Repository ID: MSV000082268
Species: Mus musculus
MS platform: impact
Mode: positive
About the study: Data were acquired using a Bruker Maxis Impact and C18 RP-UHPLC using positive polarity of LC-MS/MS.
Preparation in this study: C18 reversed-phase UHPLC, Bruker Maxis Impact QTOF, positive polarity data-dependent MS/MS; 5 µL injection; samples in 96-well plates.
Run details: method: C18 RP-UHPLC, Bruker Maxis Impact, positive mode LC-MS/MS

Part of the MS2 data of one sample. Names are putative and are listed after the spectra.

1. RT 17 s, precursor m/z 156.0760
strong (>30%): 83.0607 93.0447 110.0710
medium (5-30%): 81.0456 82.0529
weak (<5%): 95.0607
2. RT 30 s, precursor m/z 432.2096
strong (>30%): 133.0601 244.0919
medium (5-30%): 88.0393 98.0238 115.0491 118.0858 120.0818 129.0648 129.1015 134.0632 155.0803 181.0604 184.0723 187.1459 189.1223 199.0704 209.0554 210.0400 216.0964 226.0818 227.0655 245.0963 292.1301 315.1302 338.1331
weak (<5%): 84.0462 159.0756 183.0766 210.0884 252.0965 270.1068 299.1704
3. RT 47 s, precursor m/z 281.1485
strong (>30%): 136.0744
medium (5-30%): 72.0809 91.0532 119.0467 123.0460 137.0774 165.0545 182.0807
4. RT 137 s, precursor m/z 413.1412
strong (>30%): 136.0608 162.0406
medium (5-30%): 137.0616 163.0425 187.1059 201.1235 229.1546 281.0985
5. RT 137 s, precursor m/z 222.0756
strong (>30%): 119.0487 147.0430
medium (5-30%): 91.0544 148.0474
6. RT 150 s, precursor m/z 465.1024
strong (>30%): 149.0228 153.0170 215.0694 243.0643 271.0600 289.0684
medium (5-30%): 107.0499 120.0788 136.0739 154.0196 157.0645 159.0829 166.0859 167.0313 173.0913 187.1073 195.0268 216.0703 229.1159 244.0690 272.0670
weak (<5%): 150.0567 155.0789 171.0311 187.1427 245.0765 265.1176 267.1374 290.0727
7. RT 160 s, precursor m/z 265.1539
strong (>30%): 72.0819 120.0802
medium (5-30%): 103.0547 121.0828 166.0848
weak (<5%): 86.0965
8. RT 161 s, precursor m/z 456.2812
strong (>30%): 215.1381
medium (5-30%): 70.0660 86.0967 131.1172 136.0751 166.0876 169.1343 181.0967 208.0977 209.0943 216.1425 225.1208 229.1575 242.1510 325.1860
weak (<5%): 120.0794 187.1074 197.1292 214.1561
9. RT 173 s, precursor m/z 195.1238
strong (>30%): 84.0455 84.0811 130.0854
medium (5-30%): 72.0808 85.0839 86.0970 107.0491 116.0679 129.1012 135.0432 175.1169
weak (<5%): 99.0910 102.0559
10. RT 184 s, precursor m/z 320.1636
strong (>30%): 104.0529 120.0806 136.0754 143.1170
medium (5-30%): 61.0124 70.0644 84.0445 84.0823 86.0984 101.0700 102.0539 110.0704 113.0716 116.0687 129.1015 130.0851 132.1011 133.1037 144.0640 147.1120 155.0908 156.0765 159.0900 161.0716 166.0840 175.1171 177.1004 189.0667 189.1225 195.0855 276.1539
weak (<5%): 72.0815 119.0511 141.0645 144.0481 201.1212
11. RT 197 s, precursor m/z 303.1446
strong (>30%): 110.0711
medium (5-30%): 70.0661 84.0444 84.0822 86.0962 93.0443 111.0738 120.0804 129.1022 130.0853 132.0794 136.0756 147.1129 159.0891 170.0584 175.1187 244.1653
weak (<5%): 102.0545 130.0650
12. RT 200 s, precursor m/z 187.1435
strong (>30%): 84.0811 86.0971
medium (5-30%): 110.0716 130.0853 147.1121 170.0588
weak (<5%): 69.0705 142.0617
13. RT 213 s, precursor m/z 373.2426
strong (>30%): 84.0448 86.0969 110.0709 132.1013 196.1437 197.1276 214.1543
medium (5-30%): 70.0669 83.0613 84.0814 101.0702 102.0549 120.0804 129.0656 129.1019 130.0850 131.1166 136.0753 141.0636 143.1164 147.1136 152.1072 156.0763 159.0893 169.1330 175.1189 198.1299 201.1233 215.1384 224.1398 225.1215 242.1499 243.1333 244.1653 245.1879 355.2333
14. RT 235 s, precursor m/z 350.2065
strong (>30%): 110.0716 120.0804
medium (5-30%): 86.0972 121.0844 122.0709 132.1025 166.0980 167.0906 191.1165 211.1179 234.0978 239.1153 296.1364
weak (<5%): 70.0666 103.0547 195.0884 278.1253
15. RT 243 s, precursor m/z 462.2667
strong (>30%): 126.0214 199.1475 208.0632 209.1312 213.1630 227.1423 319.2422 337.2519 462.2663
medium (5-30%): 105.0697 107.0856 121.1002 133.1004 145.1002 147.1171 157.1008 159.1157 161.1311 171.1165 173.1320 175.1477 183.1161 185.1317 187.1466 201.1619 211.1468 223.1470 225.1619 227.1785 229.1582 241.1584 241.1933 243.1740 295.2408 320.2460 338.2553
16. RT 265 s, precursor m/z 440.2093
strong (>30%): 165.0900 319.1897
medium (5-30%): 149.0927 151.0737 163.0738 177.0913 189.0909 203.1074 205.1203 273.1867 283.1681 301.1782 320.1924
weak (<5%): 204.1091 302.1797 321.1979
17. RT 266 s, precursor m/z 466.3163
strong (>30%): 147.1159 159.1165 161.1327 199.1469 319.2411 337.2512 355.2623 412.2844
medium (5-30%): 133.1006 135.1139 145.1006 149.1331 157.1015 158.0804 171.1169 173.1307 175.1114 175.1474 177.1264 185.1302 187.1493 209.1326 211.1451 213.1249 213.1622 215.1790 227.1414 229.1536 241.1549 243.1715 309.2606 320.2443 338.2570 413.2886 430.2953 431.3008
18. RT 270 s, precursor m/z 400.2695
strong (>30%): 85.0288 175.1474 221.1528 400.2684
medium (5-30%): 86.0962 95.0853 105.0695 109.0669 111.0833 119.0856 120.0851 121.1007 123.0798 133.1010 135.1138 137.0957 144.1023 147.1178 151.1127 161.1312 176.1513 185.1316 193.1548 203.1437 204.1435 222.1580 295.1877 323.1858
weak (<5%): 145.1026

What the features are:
1 (156.0760): Neutral formula C6H9N3O2 ([M+H]+); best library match histidine, SMILES NC(Cc1cnc[nH]1)C(=O)O.
Peaks:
- m/z 110.0710 C5H8N3+ histidine immonium
- m/z 95.0607 C5H7N2+
- m/z 93.0447 C5H5N2+
- m/z 83.0607 C4H7N2+ from *Cc1cnc[nH]1
2 (432.2096): Likely formula C17H29N5O8 ([M+H]+, ion C17H30N5O8+). Likely class: Carboxylic acids and derivatives.
Peaks:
- m/z 338.1331 C15H20N3O6+
- m/z 270.1068 C11H16N3O5+
- m/z 252.0965 C11H14N3O4+
- m/z 244.0919 C9H14N3O5+
- m/z 227.0655 C9H11N2O5+
- m/z 226.0818 C9H12N3O4+
- m/z 216.0964 C8H14N3O4+
- m/z 209.0554 C9H9N2O4+
- m/z 199.0704 C8H11N2O4+
- m/z 189.1223 C8H17N2O3+
- m/z 183.0766 C8H11N2O3+
- m/z 181.0604 C8H9N2O3+
- m/z 159.0756 C6H11N2O3+
- m/z 155.0803 C7H11N2O2+
- m/z 133.0601 C4H9N2O3+
- m/z 129.1015 C6H13N2O+
- m/z 129.0648 C5H9N2O2+
- m/z 118.0858 C5H12NO2+
- m/z 115.0491 C4H7N2O2+
- m/z 98.0238 C4H4NO2+
- m/z 88.0393 C3H6NO2+
Candidates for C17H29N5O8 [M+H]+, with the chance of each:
- CC(NC(=O)C(CCC(N)=O)NC(=O)C(N)CC(=O)O)C(=O)NC(C(=O)O)C(C)C (in silico) 0.18
- other 0.82
3 (281.1485): Likely formula C14H20N2O4 ([M+H]+, ion C14H21N2O4+). Likely class: Carboxylic acids and derivatives.
Peaks:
- m/z 182.0807 C9H12NO3+
- m/z 165.0545 C9H9O3+
- m/z 136.0744 C8H10NO+
- m/z 91.0532 C7H7+
- m/z 72.0809 C4H10N+
Candidates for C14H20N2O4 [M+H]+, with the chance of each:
- CCCC(N)C(=O)NC(Cc1ccc(O)cc1)C(=O)O 0.11
- Tyrosyl-Valine, CC(C)C(NC(=O)C(N)Cc1ccc(O)cc1)C(=O)O 0.05
- CCC(CN)C(=O)NC(Cc1ccc(O)cc1)C(=O)O 0.03
- other 0.81
4 (413.1412): [M+H]+ of C15H20N6O8. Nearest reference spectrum N6-Threonylcarbamoyladenosine, C(O)C1OC(n2cnc3c(NC(=O)NC(C(=O)O)C(C)O)ncnc32)C(O)C1O; the fit is partial, so an isomer is as likely.
Peaks:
- m/z 281.0985 C10H13N6O4+
- m/z 162.0406 C6H4N5O+
5 (222.0756): Composition C11H12NO4+; not identified further.
Peaks:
- m/z 147.0430 C9H7O2+
- m/z 119.0487 C8H7O+
- m/z 91.0544 C7H7+
6 (465.1024): Composition C21H21O12+; not identified further.
Peaks:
- m/z 289.0684 C15H13O6+
- m/z 271.0600 C15H11O5+
- m/z 243.0643 C14H11O4+
- m/z 215.0694 C13H11O3+
- m/z 157.0645 C11H9O+
- m/z 153.0170 C7H5O4+
- m/z 149.0228 C8H5O3+
7 (265.1539): [M+H]+, C14H20N2O3, CC(C)C(N)C(=O)NC(Cc1ccccc1)C(=O)O, Valylphenylalanine [level 2]. Class: Carboxylic acids and derivatives.
Peaks:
- m/z 166.0848 C9H12NO2+ from *NC(Cc1ccccc1)C(=O)O
- m/z 120.0802 C8H10N+ phenylalanine immonium
- m/z 103.0547 C8H7+
8 (456.2812): Likely formula C21H37N5O6 ([M+H]+, ion C21H38N5O6+). Likely class: Polypeptides.
Peaks:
- m/z 325.1860 C15H25N4O4+
- m/z 229.1575 C16H21O+
- m/z 215.1381 C10H19N2O3+
- m/z 209.0943 C13H11N3+•
- m/z 187.1074 C8H15N2O3+
- m/z 181.0967 C9H13N2O2+
- m/z 136.0751 C8H10NO+
- m/z 131.1172 C6H15N2O+
- m/z 86.0967 C5H12N+
Candidates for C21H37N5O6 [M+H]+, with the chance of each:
- CC(C)CC(N)C(=O)NC(CCC(N)=O)C(=O)N1CCCC1C(=O)NC(C(=O)O)C(C)C (in silico) 0.05
- CCC(C)C(N)C(=O)NC(CCC(N)=O)C(=O)N1CCCC1C(=O)NC(C(=O)O)C(C)C (in silico) 0.05
- other 0.90
9 (195.1238): Composition C9H15N4O+; not identified further. This ion alone may not settle the call.
Peaks:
- m/z 135.0432 C6H5N3O+•
- m/z 129.1012 C6H13N2O+
- m/z 107.0491 C7H7O+
- m/z 99.0910 C5H11N2+
- m/z 86.0970 C5H12N+
- m/z 84.0811 C5H10N+
- m/z 72.0808 C4H10N+
10 (320.1636): Likely formula C13H25N3O4S ([M+H]+, ion C13H26N3O4S+).
Peaks:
- m/z 189.1225 C8H17N2O3+
- m/z 156.0765 C6H10N3O2+
- m/z 147.1120 C6H15N2O2+
- m/z 144.0481 C6H10NOS+
- m/z 143.1170 C7H15N2O+
- m/z 141.0645 C6H9N2O2+
- m/z 136.0754 C8H10NO+
- m/z 132.1011 C6H14NO2+
- m/z 130.0851 C6H12NO2+
- m/z 129.1015 C6H13N2O+
- m/z 120.0806 C8H10N+
- m/z 110.0704 C5H8N3+
- m/z 104.0529 C4H10NS+
- m/z 102.0539 C4H8NO2+
- m/z 101.0700 C4H9N2O+
- m/z 84.0445 C4H6NO+
- m/z 70.0644 C4H8N+
11 (303.1446): Ion formula probably C15H19N4O3+. Likely class: Carboxylic acids and derivatives.
Peaks:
- m/z 136.0756 C8H10NO+
- m/z 132.0794 C9H10N+
- m/z 130.0853 C6H12NO2+
- m/z 130.0650 C9H8N+
- m/z 129.1022 C6H13N2O+
- m/z 120.0804 C8H10N+
- m/z 110.0711 C5H8N3+
- m/z 102.0545 C4H8NO2+
- m/z 93.0443 C5H5N2+
- m/z 86.0962 C5H12N+
- m/z 84.0444 C4H6NO+
Candidates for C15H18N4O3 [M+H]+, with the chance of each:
- Histidinyl-Phenylalanine, NC(Cc1cnc[nH]1)C(=O)NC(Cc1ccccc1)C(=O)O 0.37
- other 0.63
12 (187.1435): Composition C9H19N2O2+; not identified further.
Peaks:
- m/z 147.1121 C6H15N2O2+
- m/z 130.0853 C6H12NO2+
- m/z 86.0971 C5H12N+
- m/z 84.0811 C5H10N+
- m/z 69.0705 C5H9+
13 (373.2426): Likely formula C17H32N4O5 ([M+H]+, ion C17H33N4O5+).
Peaks:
- m/z 355.2333 C17H31N4O4+
- m/z 244.1653 C11H22N3O3+
- m/z 243.1333 C11H19N2O4+
- m/z 242.1499 C11H20N3O3+
- m/z 224.1398 C13H20O3+•
- m/z 215.1384 C10H19N2O3+
- m/z 214.1543 C10H20N3O2+
- m/z 201.1233 C9H17N2O3+
- m/z 197.1276 C10H17N2O2+
- m/z 196.1437 C10H18N3O+
- m/z 175.1189 C6H15N4O2+
- m/z 169.1330 C9H17N2O+
- m/z 156.0763 C6H10N3O2+
- m/z 152.1072 C9H14NO+
- m/z 143.1164 C7H15N2O+
- m/z 136.0753 C8H10NO+
- m/z 132.1013 C6H14NO2+
- m/z 131.1166 C6H15N2O+
- m/z 130.0850 C6H12NO2+
- m/z 129.1019 C6H13N2O+
- m/z 129.0656 C5H9N2O2+
- m/z 120.0804 C8H10N+
- m/z 110.0709 C5H8N3+
- m/z 102.0549 C4H8NO2+
- m/z 101.0702 C4H9N2O+
- m/z 86.0969 C5H12N+
- m/z 84.0814 C5H10N+
- m/z 84.0448 C4H6NO+
14 (350.2065): Likely formula C18H27N3O4 ([M+H]+, ion C18H28N3O4+).
Peaks:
- m/z 191.1165 C11H15N2O+
- m/z 166.0980 C10H14O2+•
- m/z 122.0709 C6H8N3+
- m/z 120.0804 C8H10N+
- m/z 110.0716 C5H8N3+
- m/z 103.0547 C8H7+
Candidates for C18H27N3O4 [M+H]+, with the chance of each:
- Phe-Ala-Ile, CCC(C)C(NC(=O)C(C)NC(=O)C(N)Cc1ccccc1)C(=O)O 0.29
- Phe-Ile-Ala, CCC(C)C(NC(=O)C(N)Cc1ccccc1)C(=O)NC(C)C(=O)O 0.06
- Ala-Phe-Ile, CCC(C)C(NC(=O)C(Cc1ccccc1)NC(=O)C(C)N)C(=O)O 0.06
- Ala-Phe-Leu, CC(C)CC(NC(=O)C(Cc1ccccc1)NC(=O)C(C)N)C(=O)O 0.06
- Phe-Leu-Ala, CC(C)CC(NC(=O)C(N)Cc1ccccc1)C(=O)NC(C)C(=O)O 0.05
- other 0.48
15 (462.2667): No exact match. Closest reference: Taurodeoxycholic acid, CC(CCC(=O)NCCS(=O)(=O)O)C1CCC2C3CCC4CC(O)CCC4(C)C3CC(O)C12C ([M+H-2H2O]+ 464.2829), shifted by -2.0157 (-H2). Ion formula C26H40NO4S+. The scaffold is a hypothesis.
Peaks:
- m/z 462.2663 C26H40NO4S+ (precursor)
- m/z 337.2519 C24H33O+
- m/z 319.2422 C24H31+
- m/z 243.1740 C17H23O+
- m/z 241.1933 C18H25+
- m/z 241.1584 C17H21O+
- m/z 229.1582 C16H21O+
- m/z 227.1785 C17H23+
- m/z 227.1423 C16H19O+
- m/z 223.1470 C17H19+
- m/z 213.1630 C16H21+
- m/z 211.1468 C16H19+
- m/z 209.1312 C16H17+
- m/z 208.0632 C7H14NO4S+
- m/z 199.1475 C15H19+
- m/z 187.1466 C14H19+
- m/z 185.1317 C14H17+
- m/z 183.1161 C14H15+
- m/z 175.1477 C13H19+
- m/z 173.1320 C13H17+
- m/z 171.1165 C13H15+
- m/z 161.1311 C12H17+
- m/z 159.1157 C12H15+
- m/z 157.1008 C12H13+
- m/z 147.1171 C11H15+
- m/z 145.1002 C11H13+
- m/z 133.1004 C10H13+
- m/z 126.0214 C2H8NO3S+
- m/z 121.1002 C9H13+
- m/z 107.0856 C8H11+
- m/z 105.0697 C8H9+
16 (440.2093): Composition C22H34NO6S+; not identified further.
Peaks:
- m/z 319.1897 C19H27O4+
- m/z 301.1782 C19H25O3+
- m/z 283.1681 C19H23O2+
- m/z 273.1867 C15H29O2S+
- m/z 189.0909 C12H13O2+
- m/z 177.0913 C11H13O2+
- m/z 165.0900 C10H13O2+
- m/z 163.0738 C10H11O2+
17 (466.3163): C26H43NO6, seen as [M+H]+. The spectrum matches glycohyocholic acid, CC(CCC(=O)NCC(=O)O)C1CCC2C3C(O)C(O)C4CC(O)CCC4(C)C3CCC12C (MSI level 2). Compound class: Lipids and lipid-like molecules / Steroids and steroid derivatives.
Peaks:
- m/z 430.2953 C26H40NO4+
- m/z 412.2844 C26H38NO3+
- m/z 355.2623 C24H35O2+
- m/z 337.2512 C24H33O+
- m/z 319.2411 C24H31+
- m/z 227.1414 C16H19O+
- m/z 215.1790 C16H23+
- m/z 213.1622 C16H21+
- m/z 209.1326 C16H17+
- m/z 199.1469 C15H19+
- m/z 177.1264 C12H17O+
- m/z 175.1474 C13H19+
- m/z 175.1114 C12H15O+
- m/z 171.1169 C13H15+
- m/z 161.1327 C12H17+
- m/z 159.1165 C12H15+
- m/z 158.0804 C7H12NO3+ from *C(C)CCC(=O)NCC(=O)O
- m/z 157.1015 C12H13+
- m/z 147.1159 C11H15+
- m/z 145.1006 C11H13+
- m/z 133.1006 C10H13+
18 (400.2695): Lipid: CAR 14:2;O2 (C21H37NO6, [M+H]+). The places of the oxygens and of any double bond are not determined.
Peaks:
- m/z 400.2684 C21H38NO6+ (precursor)
- m/z 221.1528 C14H21O2+
- m/z 185.1316 C14H17+
- m/z 175.1474 C13H19+
- m/z 161.1312 C12H17+
- m/z 144.1023 C7H14NO2+
- m/z 137.0957 C9H13O+
- m/z 133.1010 C10H13+
- m/z 123.0798 C8H11O+
- m/z 121.1007 C9H13+
- m/z 119.0856 C9H11+
- m/z 105.0695 C8H9+
- m/z 95.0853 C7H11+
- m/z 86.0962 C5H12N+
- m/z 85.0288 C4H5O2+
